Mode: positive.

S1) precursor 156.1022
156.1024;100(C8H14NO2+ precursor) 138.0918;46(C8H12NO+) 86.0608;46(C4H8NO+) 110.0970;31(C7H12N+) 69.0344;11(C4H5O+) 139.0954;7 87.0641;4 111.1004;4 84.0451;4(C4H6NO+) 93.0704;3
Which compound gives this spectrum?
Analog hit: 5-aminolevulinic acid | NCC(=O)CCC(=O)O | [M+H-H2O]+ | delta +42.0470 | +C3H6. (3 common, 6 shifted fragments) Ion formula C8H14NO2+. Treat the relationship as a lead only. RT = 316 s

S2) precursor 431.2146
72.0816;100(C4H10N+) 284.1614;33(C13H22N3O4+) 185.0927;18(C8H13N2O3+) 256.1663;17(C12H22N3O3+) 247.1296;12(C10H19N2O5+) 143.1183;11(C7H15N2O+) 148.0609;10(C5H10NO4+) 114.0555;7(C5H8NO2+) 285.1643;6 86.0607;4(C4H8NO+)
Annotation?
Ion C18H31N4O8+, likely [M+H]+ of C18H30N4O8; structure open. RT = 317 s.
Candidates for C18H30N4O8 [M+H]+, with the chance of each: CC(=O)NC(C)C(=O)NC(C)C(=O)NC(C(=O)NC(CCC(=O)O)C(=O)O)C(C)C (in silico) (19%); other (81%)

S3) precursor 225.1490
163.1122;100(C11H15O+) 137.0602;67(C8H9O2+) 125.0603;58(C7H9O2+) 207.0653;34 225.1490;33(C13H21O3+ precursor) 193.0503;31 95.0499;29(C6H7O+) 208.0972;29 151.0760;27(C9H11O2+) 83.0499;27(C5H7O+)
Best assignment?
Ion C13H21O3+, likely [M+H]+ of C13H20O3; structure open. RT = 317 s

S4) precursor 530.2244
167.0708;100(C9H11O3+) 137.0601;83(C8H9O2+) 303.1232;28 333.1339;19 168.0743;9 315.1239;7 271.0977;6(C16H15O4+) 138.0637;6 85.0292;6(C4H5O2+) 243.1021;5(C15H15O3+)
What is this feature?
Ion C24H36NO12+, likely [M+NH4]+ of C24H32O12; structure open. RT = 318 s

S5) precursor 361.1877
110.0719;100(C5H8N3+) 255.1459;49(C11H19N4O3+) 107.0498;45(C7H7O+) 361.1888;30(C18H25N4O4+ precursor) 137.0601;13(C8H9O2+) 209.1404;9(C10H17N4O+) 86.0973;8(C5H12N+) 256.1490;7 156.0772;6(C6H10N3O2+) 132.1023;6(C6H14NO2+)
Which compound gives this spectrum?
Ion C18H25N4O4+, likely [M+H]+ of C18H24N4O4; structure open. RT = 318 s

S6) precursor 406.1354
123.0446;100(C7H7O2+) 85.0291;17(C4H5O2+) 127.0395;17(C6H7O3+) 97.0292;13(C5H5O2+) 124.0481;10 105.0188;7(C3H5O4+) 145.0498;7(C6H9O4+) 109.0290;6(C6H5O2+) 371.0986;6(C16H19O10+) 81.0344;5(C5H5O+)
Annotation?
Ion C16H24NO11+, likely [M+NH4]+ of C16H20O11; structure open. RT = 318 s

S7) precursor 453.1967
453.1969;100(C18H30N4NaO8+ precursor) 225.0852;32(C8H14N2NaO4+) 324.1538;25(C13H23N3NaO5+) 278.1484;23(C12H21N3NaO3+) 230.1183;7(C14H16NO2+) 179.0796;6(C7H12N2NaO2+) 325.1556;4 274.1082;4(C15H16NO4+) 154.0479;3(C5H9NNaO3+) 306.1424;3
Identity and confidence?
Ion C18H30N4NaO8+, likely [M+Na]+ of C18H30N4O8; structure open. RT = 319 s

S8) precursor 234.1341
90.0557;100(C3H8NO2+) 234.1343;37(C10H20NO5+ precursor) 198.1131;27(C10H16NO3+) 216.1237;21(C10H18NO4+) 138.0918;15(C8H12NO+) 109.0654;15(C7H9O+) 81.0707;13(C6H9+) 116.0349;13(C4H6NO3+) 99.0812;10(C6H11O+) 98.0244;9(C4H4NO2+)
Annotation?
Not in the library, but it fragments like pantothenic acid (CC(C)(CO)C(O)C(=O)NCCC(=O)O) offset by +14.0157 = +CH2. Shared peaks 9, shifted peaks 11. That gives C10H19NO5 ([M+H]+). Suggests one more CH2 (methylated form or homolog). The formula is firmer than the structure. RT = 320 s

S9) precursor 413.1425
136.0622;100(C5H6N5+ protonated adenine) 162.0415;75 281.1002;72(C10H13N6O4+) 282.1027;12 120.0659;7(C4H10NO3+) 163.0458;6 137.0670;5 413.1377;3 107.0499;3 70.0659;3
Identity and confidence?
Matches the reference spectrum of N6-Threonylcarbamoyladenosine. Formula C15H20N6O8, ion [M+H]+, structure N(C(=O)NC(C(=O)O)C(C)O)c1ncnc2c1ncn2C1OC(CO)C(O)C1O. RT = 320 s

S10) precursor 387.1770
134.0970;100(C9H12N+) 303.1348;57(C16H19N2O4+) 369.1672;44(C17H25N2O7+) 333.1456;39(C17H21N2O5+) 161.1078;37(C10H13N2+) 81.0343;23(C5H5O+) 351.1572;18(C17H23N2O6+) 387.1740;16(C17H27N2O8+ precursor) 225.1247;14(C11H17N2O3+) 136.1128;13(C9H14N+)
What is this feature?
Ion formula probably C17H27N2O8+. RT = 321 s

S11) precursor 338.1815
141.0915;100(C8H13O2+) 159.1022;59(C8H15O3+) 95.0863;40(C7H11+) 107.0499;26(C7H7O+) 321.1469;26 123.0811;25(C8H11O+) 97.0655;18(C6H9O+) 81.0708;15(C6H9+) 70.0660;15 85.0292;14(C4H5O2+)
What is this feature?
Ion C14H28NO8+, likely [M+NH4]+ of C14H24O8; structure open. RT = 321 s

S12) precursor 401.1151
303.1382;100(C13H23N2O4S+) 159.0592;32(C6H11N2OS+) 401.1151;25(C13H26N2O8PS+ precursor) 142.0867;18(C7H12NO2+) 304.1415;17 99.0560;14(C4H7N2O+) 132.0483;12(C5H10NOS+) 88.0223;11(C3H6NS+) 184.0974;11(C9H14NO3+) 103.0219;9(C4H7OS+)
What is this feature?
Ion C13H26N2O8PS+, likely [M+H]+ of C13H25N2O8PS; structure open. Likely class: Carboxylic acids and derivatives. RT = 323 s.
Candidates for C13H25N2O8PS [M+H]+, with the chance of each: S-acetylphosphopantotheine, CC(=O)SCCNC(=O)CCNC(=O)C(O)C(C)(C)COP(=O)(O)O (60%); other (40%)

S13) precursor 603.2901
110.0719;100(C5H8N3+) 497.2486;70(C20H33N8O7+) 603.2904;25(C27H39N8O8+ precursor) 498.2513;18 269.1618;15 107.0499;14(C7H7O+) 235.0828;7(C9H15O7+) 480.2205;6 156.0773;6(C6H10N3O2+) 190.0615;5(C9H8N3O2+)
Annotation?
Ion C27H39N8O8+, likely [M+H]+ of C27H38N8O8; structure open. RT = 323 s

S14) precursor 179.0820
134.0606;100(C8H8NO+) 162.0554;49(C9H8NO2+) 106.0658;29(C7H8N+) 136.0762;26(C8H10NO+) 76.0224;24 85.0292;21(C4H5O2+) 161.0715;19(C9H9N2O+) 179.0825;19(C9H11N2O2+ precursor) 118.0657;14(C8H8N+) 152.0710;14(C8H10NO2+)
What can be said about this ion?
The ion is C9H11N2O2+. RT = 323 s

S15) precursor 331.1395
169.0864;100(C9H13O3+) 125.0603;23 331.1394;20(C15H23O8+ precursor) 85.0292;13(C4H5O2+) 170.0899;12 151.0759;7(C9H11O2+) 69.0344;4(C4H5O+) 173.0450;4 97.0292;4(C5H5O2+) 127.0395;3(C6H7O3+)
Identity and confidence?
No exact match. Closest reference: 2-methyl-3-[(2S,3R,4S,5S,6R)-3,4,5-trihydroxy-6-(hydroxymethyl)oxan-2-yl]oxypyran-4-one, Cc1occc(=O)c1OC1OC(CO)C(O)C(O)C1O ([M+H]+ 289.0918), shifted by +42.0470 (+C3H6). 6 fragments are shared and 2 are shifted. So [M+H]+ of C15H22O8. The scaffold is a hypothesis. RT = 324 s

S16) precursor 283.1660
120.0815;100(C8H10N+) 237.1605;93(C13H21N2O2+) 89.0605;75 265.1555;72(C14H21N2O3+) 114.9620;61 138.0918;47(C8H12NO+) 116.0712;43(C5H10NO2+) 266.1393;43(C14H20NO4+) 123.0447;39(C7H7O2+) 72.0817;34(C4H10N+)
Best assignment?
Ion C14H23N2O4+, likely [M+H]+ of C14H22N2O4; structure open. RT = 324 s

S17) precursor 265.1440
265.1454;100(C15H21O4+ precursor) 135.0809;75(C9H11O+) 175.0758;74(C11H11O2+) 119.0863;69(C9H11+) 247.1327;58 121.0654;52(C8H9O+) 105.0705;51(C8H9+) 95.0499;45(C6H7O+) 187.1126;44(C13H15O+) 203.1072;43(C13H15O2+)
What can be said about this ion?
The ion is C15H21O4+. RT = 327 s

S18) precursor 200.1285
154.1231;100(C9H16NO+) 200.1285;42(C10H18NO3+ precursor) 172.1339;36(C9H18NO2+) 154.0863;35(C8H12NO2+) 95.0863;31(C7H11+) 109.1016;28(C8H13+) 137.0965;25(C9H13O+) 123.0558;24 74.0973;20(C4H12N+) 165.0910;19(C10H13O2+)
Which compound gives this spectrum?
The ion is C10H18NO3+. RT = 327 s

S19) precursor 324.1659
85.0292;100(C4H5O2+) 86.0608;72 163.0607;61(C6H11O5+) 127.0395;41(C6H7O3+) 145.0500;40(C6H9O4+) 132.0660;35 145.0865;31(C7H13O3+) 69.0344;23(C4H5O+) 97.0291;15(C5H5O2+) 127.0759;14(C7H11O2+)
Best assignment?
The ion is C13H26NO8+. RT = 327 s

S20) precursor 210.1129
96.0451;100(C5H6NO+) 210.1130;91(C11H16NO3+ precursor) 69.0707;11(C5H9+) 97.0484;6 73.0657;5(C4H9O+) 107.0498;4 140.0709;3 192.1009;3 137.0606;2
What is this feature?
Ion formula probably C11H16NO3+. RT = 329 s

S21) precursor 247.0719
247.0723;100(C12H11N2O4+ precursor) 187.0505;62(C10H7N2O2+) 229.0613;37(C12H9N2O3+) 127.0395;16(C6H7O3+) 109.0290;12(C6H5O2+) 85.0292;12(C4H5O2+) 81.0343;11(C5H5O+) 188.0540;10 97.0292;9(C5H5O2+) 201.0665;8(C11H9N2O2+)
Identity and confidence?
The ion is C12H11N2O4+. RT = 329 s

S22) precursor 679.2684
138.0554;100(C7H8NO2+) 126.0556;38(C6H8NO2+) 204.0872;34(C8H14NO5+) 329.1358;30(C14H21N2O7+) 476.1885;26 144.0661;21(C6H10NO3+) 168.0660;21(C8H10NO3+) 186.0767;17(C8H12NO4+) 84.0452;15(C4H6NO+) 148.0608;13(C5H10NO4+)
What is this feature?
C27H42N4O16, [M+H]+: (NAG)(anNAM)-Ae or an isomer (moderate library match). OC1C(O)C(CO)OC(OC2C3COC(O3)C(NC(C)=O)C2OC(C)C(=O)NC(C)C(=O)NC(CCC(=O)O)C(=O)O)C1NC(C)=O. RT = 329 s

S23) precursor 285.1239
107.0498;100(C7H7O+) 137.0601;57(C8H9O2+) 179.0819;52(C9H11N2O2+) 285.1220;49(C16H17N2O3+ precursor) 150.0568;32 268.1173;16 81.0342;15(C5H5O+) 84.0814;13(C5H10N+) 70.0659;12(C4H8N+) 267.1386;12
Which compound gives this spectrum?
The ion is C16H17N2O3+. RT = 330 s

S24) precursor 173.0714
173.0714;100(C10H9N2O+ precursor) 133.0528;25(C8H7NO+•) 156.0685;18(C10H8N2+•) 155.0608;16(C10H7N2+) 131.0862;8 114.0920;5 105.0582;4(C7H7N+•) 161.0476;4 73.0656;4 156.1022;4
What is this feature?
Ion C10H9N2O+, likely [M+H]+ of C10H8N2O; structure open. RT = 332 s.
Candidates for C10H8N2O [M+H]+, with the chance of each: 4-quinolylaldoxime, ON=Cc1ccnc2ccccc12 (10%); other (90%)

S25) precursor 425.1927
263.1400;100(C14H19N2O3+) 188.0712;84(C11H10NO2+) 132.0815;66(C9H10N+) 425.1941;59(C20H29N2O8+ precursor) 146.0606;40(C9H8NO+) 132.0662;28(C5H10NO3+) 85.0292;18(C4H5O2+) 70.0660;16(C4H8N+) 264.1435;16 189.0748;12
Identity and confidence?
Ion C20H29N2O8+, likely [M+H]+ of C20H28N2O8; structure open. RT = 332 s.
Candidates for C20H28N2O8 [M+H]+, with the chance of each: CC(CNC(Cc1c[nH]c2ccccc12)C(=O)O)OC1OC(CO)C(O)C(O)C1O (in silico) (8%); CC(COC1OC(CO)C(O)C(O)C1O)NC(Cc1c[nH]c2ccccc12)C(=O)O (in silico) (5%); other (87%)

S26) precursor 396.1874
234.1343;100(C10H20NO5+) 90.0557;56(C3H8NO2+) 294.0437;40 125.0240;34(C6H5O3+) 97.0292;23(C5H5O2+) 175.1197;22 153.0190;19(C7H5O4+) 137.0601;16(C8H9O2+) 198.1129;14(C10H16NO3+) 70.0660;14(C4H8N+)
Which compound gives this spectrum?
Ion C16H30NO10+, likely [M+H]+ of C16H29NO10; structure open. Likely class: Fatty Acyls. RT = 332 s

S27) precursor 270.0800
152.0837;100(C9H12O2+•) 192.0483;58(C10H10NOS+) 137.0601;44(C8H9O2+) 117.9964;31(C3H4NO2S+) 105.0705;18(C8H9+) 183.0482;14(C9H11O2S+) 153.0870;14 109.0654;14(C7H9O+) 108.0451;11(C6H6NO+) 123.0447;10(C7H7O2+)
Identity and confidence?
Ion C12H16NO4S+, likely [M+H]+ of C12H15NO4S; structure open. RT = 332 s

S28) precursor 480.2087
121.0653;100(C8H9O+) 123.0446;98(C7H7O2+) 85.0291;68(C4H5O2+) 107.0498;67(C7H7O+) 283.0824;59 108.0813;30 97.0291;25(C5H5O2+) 145.0501;23(C6H9O4+) 152.0712;23(C8H10NO2+) 127.0393;20(C6H7O3+)
Annotation?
The ion is C20H34NO12+. RT = 333 s

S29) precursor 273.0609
157.0500;100(C7H9O4+) 185.0449;58(C8H9O5+) 105.0704;45(C8H9+) 183.0664;43(C9H11O4+) 107.0498;38(C7H7O+) 167.0342;37(C8H7O4+) 85.0292;29(C4H5O2+) 227.0551;28 139.0392;28(C7H7O3+) 111.0448;28(C6H7O2+)
Annotation?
Formula only (level 4): ion C11H13O8+; adduct uncertain. RT = 334 s

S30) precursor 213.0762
167.0344;100(C8H7O4+) 140.0472;45(C7H8O3+•) 155.0706;35(C8H11O3+) 107.0498;34(C7H7O+) 195.0657;32(C10H11O4+) 163.0394;32(C9H7O3+) 168.1024;30 196.0969;27 73.0292;26(C3H5O2+) 141.0553;26(C7H9O3+)
What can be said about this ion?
Ion C10H13O5+, likely [M+H]+ of C10H12O5; structure open. Likely class: Organooxygen compounds. RT = 335 s

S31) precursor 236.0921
107.0497;100(C7H7O+) 108.0531;10 142.0503;9(C6H8NO3+) 114.0555;8(C5H8NO2+) 84.0451;6(C4H6NO+) 130.0504;6(C5H8NO3+) 236.0917;2(C12H14NO4+ precursor) 151.1235;2
What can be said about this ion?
The ion is C12H14NO4+. RT = 335 s

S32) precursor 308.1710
129.0916;100(C7H13O2+) 111.0811;25(C7H11O+) 308.1728;19(C13H26NO7+ precursor) 83.0863;19(C6H11+) 208.0974;16(C11H14NO3+) 249.1246;13 55.0188;11(C3H3O+) 195.0773;11 130.0950;10 150.0916;8(C9H12NO+)
What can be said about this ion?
Ion C13H26NO7+, likely [M+NH4]+ of C13H22O7; structure open. RT = 335 s

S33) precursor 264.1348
132.0813;100(C9H10N+) 178.0868;80(C10H12NO2+) 123.0446;37(C7H7O2+) 247.1082;19(C13H15N2O3+) 160.0760;18(C10H10NO+) 124.0763;17(C7H10NO+) 237.1236;14 136.0760;10(C8H10NO+) 205.0997;9 206.0821;7(C11H12NO3+)
Identity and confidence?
Ion formula probably C13H18N3O3+. RT = 336 s

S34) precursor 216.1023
110.0607;100(C6H8NO+) 107.0498;99(C7H7O+) 81.0343;16(C5H5O+) 168.0658;11 155.0704;10 122.0606;10(C7H8NO+) 111.0639;9 199.1118;9 173.0813;8 108.0532;8
Annotation?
Ion C13H14NO2+, likely [M+H]+ of C13H13NO2; structure open. RT = 338 s

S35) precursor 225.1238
134.0969;100(C9H12N+) 161.1078;78(C10H13N2+) 84.0816;20(C5H10N+) 197.1290;19(C10H17N2O2+) 225.1242;13(C11H17N2O3+ precursor) 135.1004;12 162.1114;10 179.1185;8(C10H15N2O+) 130.0868;6(C6H12NO2+) 180.0119;3
Identity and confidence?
Ion C11H17N2O3+, likely [M+H]+ of C11H16N2O3; structure open. RT = 338 s.
Candidates for C11H16N2O3 [M+H]+, with the chance of each: 2-amino-6-(2-formylpyrrol-1-yl)hexanoic acid, NC(CCCCn1cccc1C=O)C(=O)O (30%); O=CNC(CCCCn1cccc1)C(=O)O (in silico) (4%); other (66%)

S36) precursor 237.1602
237.1605;100(C13H21N2O2+ precursor) 151.1235;26(C9H15N2+) 87.0449;5(C4H7O2+) 152.1269;4 120.0812;3(C8H10N+) 121.0654;3(C8H9O+) 107.0498;2(C7H7O+) 178.0865;2(C10H12NO2+) 108.0533;1 220.0977;1
What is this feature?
The ion is C13H21N2O2+. RT = 338 s

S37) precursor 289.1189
243.1133;100(C14H15N2O2+) 289.1191;95(C15H17N2O4+ precursor) 242.0818;18(C14H12NO3+) 244.1168;17 271.1083;11(C15H15N2O3+) 214.0867;8(C13H12NO2+) 202.0871;4 243.0880;3 184.0759;3 229.0979;3
Best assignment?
Ion C15H17N2O4+, likely [M+H]+ of C15H16N2O4; structure open. RT = 338 s

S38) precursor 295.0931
159.0769;100(C6H11N2O3+) 137.0237;80(C7H5O3+) 295.0932;31(C13H15N2O6+ precursor) 86.0972;27 130.0504;19(C5H8NO3+) 138.0271;7 160.0808;7 84.0451;4(C4H6NO+) 178.0733;4 102.0555;3
Identity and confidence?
Ion formula probably C13H15N2O6+. RT = 338 s

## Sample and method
Species: Cyrtopodium glutiniferum
MS platform: Q Exactive Plus
Preparation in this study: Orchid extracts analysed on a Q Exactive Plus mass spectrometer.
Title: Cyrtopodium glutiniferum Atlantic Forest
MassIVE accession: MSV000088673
